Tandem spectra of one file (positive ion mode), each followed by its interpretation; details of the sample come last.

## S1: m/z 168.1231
69.070 <82> C5H9+ loss of CH9NO4
84.960 <204>
89.060 <999> C4H9O2+ loss of C2H9NO2
98.984 <163>
100.024 <42>
102.970 <46>
107.070 <50> C4H11O3+ loss of C2H7NO
118.035 <21>
128.019 <212>
130.982 <30>
133.086 <96> C6H13O3+ loss of H2O + NH3
144.998 <59>
146.030 <51>
151.097 <398> C6H15O4+ loss of NH3
Call: C6H18NO4+; most likely C6H14O4 as [M+NH4]+. No structure assigned. Class: Organooxygen compounds. Eluted at 0.4 min.
Possible structures for C6H14O4 [M+NH4]+ (probability): Triethylene glycol, OCCOCCOCCO, p=54% | not listed, p=46%

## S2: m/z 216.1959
57.070 <14>
70.065 <72> C4H8N+
76.076 <296> C3H10NO+
80.948 <158>
81.070 <13>
84.081 <16>
84.960 <11>
85.065 <35> C5H9O+
90.977 <41>
116.107 <544> C6H14NO+
117.110 <19>
123.117 <28> C9H15+ loss of C3H11NO2
160.133 <18>
216.196 <999> C12H26NO2+ precursor
Call: C12H26NO2+; most likely C12H25NO2 as [M+H]+. No structure assigned. Eluted at 0.4 min.
Possible structures for C12H25NO2 [M+H]+ (probability): 1-(2-hydroxypropyl)-2,2,6,6-tetramethylpiperidin-4-ol, CC(O)CN1C(C)(C)CC(O)CC1(C)C, p=17% | 1-(3-hydroxypropyl)-2,2,6,6-tetramethylpiperidin-4-ol, CC1(C)CC(O)CC(C)(C)N1CCCO (in silico), p=9% | 1-(2-methoxyethyl)-2,2,6,6-tetramethylpiperidin-4-ol, COCCN1C(C)(C)CC(O)CC1(C)C, p=5% | not listed, p=69%

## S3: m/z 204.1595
55.055 <24>
73.065 <108> C4H9O+
82.945 <21>
86.097 <999> C5H12N+
90.977 <38>
100.024 <31>
101.025 <43>
102.022 <45>
132.102 <761> C6H14NO2+ loss of C4H8O
158.154 <55> C9H20NO+ loss of CH2O2
180.982 <39>
181.978 <41>
198.993 <44>
199.989 <51>
204.160 <479> C10H22NO3+ precursor
Call: C10H22NO3+; most likely C10H21NO3 as [M+H]+. No structure assigned. Class: Carboxylic acids and derivatives. Eluted at 0.4 min.
Possible structures for C10H21NO3 [M+H]+ (probability): CC(C)CC(NC(C)(C)CO)C(=O)O (in silico), p=15% | not listed, p=85%

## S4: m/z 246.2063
59.050 <18>
62.060 <98> C2H8NO+
73.029 <126> C3H5O2+
80.948 <29>
82.945 <34>
85.065 <20> C5H9O+
102.091 <490> C5H12NO+
103.075 <23> C5H11O2+
106.086 <42> C4H12NO2+
123.117 <48> C9H15+
128.019 <25>
129.091 <19>
146.118 <89> C7H16NO2+
181.978 <13>
200.924 <27>
218.934 <24>
222.920 <16>
223.939 <29>
240.911 <12>
246.206 <999> C13H28NO3+ precursor
Call: The ion is C13H28NO3+. Eluted at 0.4 min.

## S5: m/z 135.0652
55.055 <37>
56.965 <81>
58.954 <21>
59.050 <999> C3H7O+ loss of C2H4O3
60.045 <288>
61.048 <87>
62.049 <238>
62.982 <30>
71.029 <22>
73.029 <73> C3H5O2+ loss of C2H6O2
73.065 <89> C4H9O+ loss of CH2O3
74.931 <179>
76.928 <455>
79.054 <91>
81.070 <37>
84.960 <66>
89.060 <228> C4H9O2+ loss of CH2O2
90.091 <24>
91.054 <73>
92.095 <23>
93.070 <25>
95.049 <24>
103.039 <348> C4H7O3+ loss of CH4O
107.049 <32>
107.086 <207>
117.991 <179>
128.019 <30>
135.065 <29> C5H11O4+ precursor
Call: C5H11O4+; most likely C5H10O4 as [M+H]+. No structure assigned. Eluted at 0.5 min.

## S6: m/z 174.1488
57.034 <36>
74.060 <35>
99.092 <290>
100.076 <999> C5H10NO+ loss of C4H10O
101.079 <123>
117.102 <254>
118.106 <34>
151.938 <26>
174.149 <57> C9H20NO2+ precursor
Call: The ion is C9H20NO2+. Eluted at 0.6 min.

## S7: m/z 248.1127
63.941 <24>
79.899 <37>
80.948 <493>
84.960 <209>
103.140 <32>
107.049 <44> C7H7O+
124.087 <60>
125.059 <71> C7H9O2+
127.039 <474> C6H7O3+
130.979 <48>
135.044 <78> C8H7O2+
148.989 <74>
153.055 <512> C8H9O3+ loss of C2H9NO3
161.961 <126>
167.070 <176> C9H11O3+ loss of CH7NO3
171.065 <819> C8H11O4+ loss of C2H7NO2
186.872 <35>
195.065 <999> C10H11O4+ loss of 2 H2O + NH3
213.076 <400> C10H13O5+ loss of H2O + NH3
215.089 <42>
224.894 <52>
224.932 <64>
225.934 <42>
231.086 <366> C10H15O6+ loss of NH3
242.908 <53>
Call: C10H18NO6+; most likely C10H14O6 as [M+NH4]+. No structure assigned. Eluted at 0.8 min.

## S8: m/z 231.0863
81.034 <197> C5H5O+
83.049 <22>
84.960 <32>
97.065 <25>
107.049 <158> C7H7O+
111.044 <25>
121.065 <28>
125.060 <175> C7H9O2+
127.039 <861> C6H7O3+
128.043 <23>
131.049 <29>
135.044 <177> C8H7O2+ loss of C2H8O4
141.055 <25>
149.060 <119> C9H9O2+ loss of CH6O4
153.055 <999> C8H9O3+ loss of C2H6O3
154.059 <24>
167.070 <234> C9H11O3+ loss of CH2O2 + H2O
169.050 <21>
171.065 <673> C8H11O4+ loss of C2H4O2
195.065 <675> C10H11O4+ loss of 2 H2O
196.069 <22>
213.075 <112> C10H13O5+ loss of H2O
231.084 <96> C10H15O6+ precursor
Call: The ion is C10H15O6+. Eluted at 0.8 min.

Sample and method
Source given for the study: environmental samples
Acquired on: Q Exactive
Study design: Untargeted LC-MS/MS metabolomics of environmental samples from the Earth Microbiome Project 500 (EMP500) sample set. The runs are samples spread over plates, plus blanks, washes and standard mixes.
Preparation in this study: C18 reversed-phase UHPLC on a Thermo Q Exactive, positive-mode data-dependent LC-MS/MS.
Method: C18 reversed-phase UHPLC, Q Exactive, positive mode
Data set: EMP 500 Metabolomics
